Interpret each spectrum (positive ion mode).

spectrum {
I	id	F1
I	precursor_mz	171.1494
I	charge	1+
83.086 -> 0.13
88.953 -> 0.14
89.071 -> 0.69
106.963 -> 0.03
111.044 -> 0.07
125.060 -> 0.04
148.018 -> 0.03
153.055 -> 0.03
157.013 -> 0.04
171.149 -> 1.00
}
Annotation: Likely formula C9H18N2O ([M+H]+, ion C9H19N2O+). tR 14.6 min.

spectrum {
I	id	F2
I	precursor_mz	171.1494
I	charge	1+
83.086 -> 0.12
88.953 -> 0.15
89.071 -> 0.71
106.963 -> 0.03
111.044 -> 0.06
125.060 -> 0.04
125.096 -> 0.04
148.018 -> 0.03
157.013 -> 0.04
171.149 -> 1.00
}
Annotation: Fragment formulas: 89.071 C3H9N2O+, 83.086 C6H11+. Likely formula C9H18N2O ([M+H]+, ion C9H19N2O+). tR 14.7 min.

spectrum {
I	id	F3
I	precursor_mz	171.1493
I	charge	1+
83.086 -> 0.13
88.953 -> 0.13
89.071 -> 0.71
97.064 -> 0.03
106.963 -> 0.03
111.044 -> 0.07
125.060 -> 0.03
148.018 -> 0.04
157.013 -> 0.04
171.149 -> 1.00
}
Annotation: Fragments: 97.064 C6H9O+, 89.071 C3H9N2O+, 83.086 C6H11+. Likely formula C9H18N2O ([M+H]+, ion C9H19N2O+). tR 14.5 min.

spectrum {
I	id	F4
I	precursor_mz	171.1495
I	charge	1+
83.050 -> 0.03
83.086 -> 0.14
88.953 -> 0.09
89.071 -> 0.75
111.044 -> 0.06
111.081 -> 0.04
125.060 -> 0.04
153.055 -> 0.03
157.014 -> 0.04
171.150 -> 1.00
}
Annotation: Likely formula C9H18N2O ([M+H]+, ion C9H19N2O+). tR 14.0 min.

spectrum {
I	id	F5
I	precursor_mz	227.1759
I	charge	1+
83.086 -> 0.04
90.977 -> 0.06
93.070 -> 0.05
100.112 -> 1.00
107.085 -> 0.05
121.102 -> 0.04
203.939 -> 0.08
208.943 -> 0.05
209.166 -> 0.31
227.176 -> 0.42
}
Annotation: The ion is C12H23N2O2+. tR 13.9 min.

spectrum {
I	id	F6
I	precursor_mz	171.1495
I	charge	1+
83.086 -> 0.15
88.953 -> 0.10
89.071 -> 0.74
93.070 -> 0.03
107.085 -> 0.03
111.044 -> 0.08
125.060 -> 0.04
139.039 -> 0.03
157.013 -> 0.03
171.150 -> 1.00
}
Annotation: Likely formula C9H18N2O ([M+H]+, ion C9H19N2O+). tR 14.2 min.

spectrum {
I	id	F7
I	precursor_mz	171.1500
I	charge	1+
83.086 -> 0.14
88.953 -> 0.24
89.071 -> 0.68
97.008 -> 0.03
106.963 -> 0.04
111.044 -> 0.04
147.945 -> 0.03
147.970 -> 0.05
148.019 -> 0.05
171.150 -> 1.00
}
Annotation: Likely formula C9H18N2O ([M+H]+, ion C9H19N2O+). tR 13.5 min.

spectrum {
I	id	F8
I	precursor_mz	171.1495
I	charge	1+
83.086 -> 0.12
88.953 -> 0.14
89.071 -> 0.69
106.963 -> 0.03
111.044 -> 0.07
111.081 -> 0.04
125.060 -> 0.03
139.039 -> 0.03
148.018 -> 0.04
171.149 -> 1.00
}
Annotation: Likely formula C9H18N2O ([M+H]+, ion C9H19N2O+). tR 13.8 min.

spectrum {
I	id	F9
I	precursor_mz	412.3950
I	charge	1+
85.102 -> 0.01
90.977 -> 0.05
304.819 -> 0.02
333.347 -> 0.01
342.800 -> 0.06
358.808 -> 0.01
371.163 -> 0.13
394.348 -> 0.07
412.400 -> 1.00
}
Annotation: No confident match or formula. tR 13.1 min.

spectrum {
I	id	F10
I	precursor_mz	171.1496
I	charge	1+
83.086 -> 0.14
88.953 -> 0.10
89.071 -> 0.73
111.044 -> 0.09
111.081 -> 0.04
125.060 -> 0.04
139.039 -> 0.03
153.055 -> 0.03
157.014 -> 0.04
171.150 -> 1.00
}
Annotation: Assigned ions: 111.081 C7H11O+, 89.071 C3H9N2O+, 83.086 C6H11+. Likely formula C9H18N2O ([M+H]+, ion C9H19N2O+). tR 14.3 min.

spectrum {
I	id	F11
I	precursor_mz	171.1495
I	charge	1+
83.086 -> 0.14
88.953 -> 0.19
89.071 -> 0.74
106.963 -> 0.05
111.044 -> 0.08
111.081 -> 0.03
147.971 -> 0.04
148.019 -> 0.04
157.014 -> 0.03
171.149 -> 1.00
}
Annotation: Main product ions: 89.071 C3H9N2O+, 83.086 C6H11+. Likely formula C9H18N2O ([M+H]+, ion C9H19N2O+). tR 13.6 min.

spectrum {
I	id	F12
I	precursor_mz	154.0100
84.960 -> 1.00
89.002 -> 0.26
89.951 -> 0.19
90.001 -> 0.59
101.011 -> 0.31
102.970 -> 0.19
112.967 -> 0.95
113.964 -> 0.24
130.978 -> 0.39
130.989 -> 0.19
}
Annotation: Unknown. tR 13.2 min.

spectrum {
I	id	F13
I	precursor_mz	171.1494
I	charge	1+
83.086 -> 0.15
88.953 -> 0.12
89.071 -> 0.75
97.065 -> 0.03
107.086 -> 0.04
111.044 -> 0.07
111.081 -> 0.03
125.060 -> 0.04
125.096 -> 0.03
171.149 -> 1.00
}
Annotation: Likely formula C9H18N2O ([M+H]+, ion C9H19N2O+). tR 14.4 min.

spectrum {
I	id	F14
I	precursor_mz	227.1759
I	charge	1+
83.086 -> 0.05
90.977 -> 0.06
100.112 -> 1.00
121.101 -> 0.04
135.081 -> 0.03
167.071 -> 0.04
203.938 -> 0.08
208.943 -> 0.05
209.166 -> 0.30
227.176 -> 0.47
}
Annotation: Fragment formulas: 209.166 C12H21N2O+, 100.112 C6H14N+, 83.086 C6H11+. The ion is C12H23N2O2+. tR 13.6 min.

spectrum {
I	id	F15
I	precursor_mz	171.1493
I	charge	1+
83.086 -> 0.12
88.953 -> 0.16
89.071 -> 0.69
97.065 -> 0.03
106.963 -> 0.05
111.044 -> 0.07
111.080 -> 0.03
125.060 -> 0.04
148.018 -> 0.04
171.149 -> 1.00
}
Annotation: Fragments: 111.080 C7H11O+, 97.065 C6H9O+, 89.071 C3H9N2O+, 83.086 C6H11+. Likely formula C9H18N2O ([M+H]+, ion C9H19N2O+). tR 14.8 min.

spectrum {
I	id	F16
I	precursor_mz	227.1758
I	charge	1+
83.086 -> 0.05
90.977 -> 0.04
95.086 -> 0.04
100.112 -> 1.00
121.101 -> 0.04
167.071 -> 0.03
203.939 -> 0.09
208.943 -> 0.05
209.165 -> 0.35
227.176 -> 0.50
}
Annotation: The ion is C12H23N2O2+. tR 13.7 min.

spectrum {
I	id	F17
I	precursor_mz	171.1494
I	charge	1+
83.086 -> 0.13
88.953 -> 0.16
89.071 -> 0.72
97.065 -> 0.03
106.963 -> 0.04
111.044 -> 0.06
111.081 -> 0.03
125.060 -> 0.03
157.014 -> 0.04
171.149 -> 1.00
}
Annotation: Likely formula C9H18N2O ([M+H]+, ion C9H19N2O+). tR 13.7 min.

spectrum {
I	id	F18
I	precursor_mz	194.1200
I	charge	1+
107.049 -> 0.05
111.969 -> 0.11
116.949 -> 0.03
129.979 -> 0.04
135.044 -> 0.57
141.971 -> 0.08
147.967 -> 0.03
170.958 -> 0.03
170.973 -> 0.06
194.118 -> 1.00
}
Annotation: The ion is C11H16NO2+. tR 13.2 min.

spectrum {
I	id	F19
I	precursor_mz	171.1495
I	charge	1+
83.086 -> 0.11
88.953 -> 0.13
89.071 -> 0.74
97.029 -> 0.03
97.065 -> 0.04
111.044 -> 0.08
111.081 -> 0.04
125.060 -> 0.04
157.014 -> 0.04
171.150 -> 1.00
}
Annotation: Main product ions: 111.081 C7H11O+, 97.065 C6H9O+, 89.071 C3H9N2O+, 83.086 C6H11+. Likely formula C9H18N2O ([M+H]+, ion C9H19N2O+). tR 13.9 min.

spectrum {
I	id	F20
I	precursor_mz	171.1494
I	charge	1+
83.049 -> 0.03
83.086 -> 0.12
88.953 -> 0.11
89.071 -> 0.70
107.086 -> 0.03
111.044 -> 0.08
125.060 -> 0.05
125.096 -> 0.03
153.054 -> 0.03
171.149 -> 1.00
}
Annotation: Fragment formulas: 89.071 C3H9N2O+, 83.086 C6H11+. Likely formula C9H18N2O ([M+H]+, ion C9H19N2O+). tR 14.4 min.

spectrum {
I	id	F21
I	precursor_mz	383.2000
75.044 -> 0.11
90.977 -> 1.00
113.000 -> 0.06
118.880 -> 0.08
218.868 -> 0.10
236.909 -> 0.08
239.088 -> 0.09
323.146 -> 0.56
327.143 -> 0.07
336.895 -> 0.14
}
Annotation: No annotation. tR 13.1 min.

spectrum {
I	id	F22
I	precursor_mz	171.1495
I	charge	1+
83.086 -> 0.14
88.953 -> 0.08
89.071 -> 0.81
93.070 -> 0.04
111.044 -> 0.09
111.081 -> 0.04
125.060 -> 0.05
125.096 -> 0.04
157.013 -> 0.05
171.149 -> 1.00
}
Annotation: Fragment formulas: 111.081 C7H11O+, 89.071 C3H9N2O+, 83.086 C6H11+. Likely formula C9H18N2O ([M+H]+, ion C9H19N2O+). tR 14.1 min.

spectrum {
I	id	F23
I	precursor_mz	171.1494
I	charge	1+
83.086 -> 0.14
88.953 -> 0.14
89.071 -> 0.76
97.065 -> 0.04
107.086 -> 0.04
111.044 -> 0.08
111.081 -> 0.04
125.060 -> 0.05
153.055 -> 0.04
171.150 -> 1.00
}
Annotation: Likely formula C9H18N2O ([M+H]+, ion C9H19N2O+). tR 13.8 min.

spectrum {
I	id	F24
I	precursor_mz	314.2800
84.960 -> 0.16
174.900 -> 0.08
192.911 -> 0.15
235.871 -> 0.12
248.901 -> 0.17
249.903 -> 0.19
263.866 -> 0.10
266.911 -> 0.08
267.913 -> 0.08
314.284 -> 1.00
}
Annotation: Unassigned. tR 13.1 min.

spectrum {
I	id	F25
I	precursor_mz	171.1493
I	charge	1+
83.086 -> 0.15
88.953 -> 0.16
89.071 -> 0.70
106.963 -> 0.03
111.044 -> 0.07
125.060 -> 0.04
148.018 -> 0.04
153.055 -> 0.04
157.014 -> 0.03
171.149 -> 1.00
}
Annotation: Likely formula C9H18N2O ([M+H]+, ion C9H19N2O+). tR 14.9 min.

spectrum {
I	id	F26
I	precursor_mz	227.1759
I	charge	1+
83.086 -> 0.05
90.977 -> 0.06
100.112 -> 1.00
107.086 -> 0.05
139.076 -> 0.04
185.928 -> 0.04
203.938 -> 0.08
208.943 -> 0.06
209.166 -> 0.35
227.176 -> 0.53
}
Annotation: Main product ions: 209.166 C12H21N2O+, 139.076 C8H11O2+, 107.086 C8H11+, 100.112 C6H14N+, 83.086 C6H11+. The ion is C12H23N2O2+. tR 14.1 min.

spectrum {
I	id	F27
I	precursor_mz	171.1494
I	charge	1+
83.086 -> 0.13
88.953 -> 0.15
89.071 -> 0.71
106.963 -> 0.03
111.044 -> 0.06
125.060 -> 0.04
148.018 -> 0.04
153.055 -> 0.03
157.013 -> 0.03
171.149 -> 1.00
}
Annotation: Likely formula C9H18N2O ([M+H]+, ion C9H19N2O+). tR 15.0 min.

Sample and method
Source given for the study: environmental samples
Acquired on: Q Exactive
This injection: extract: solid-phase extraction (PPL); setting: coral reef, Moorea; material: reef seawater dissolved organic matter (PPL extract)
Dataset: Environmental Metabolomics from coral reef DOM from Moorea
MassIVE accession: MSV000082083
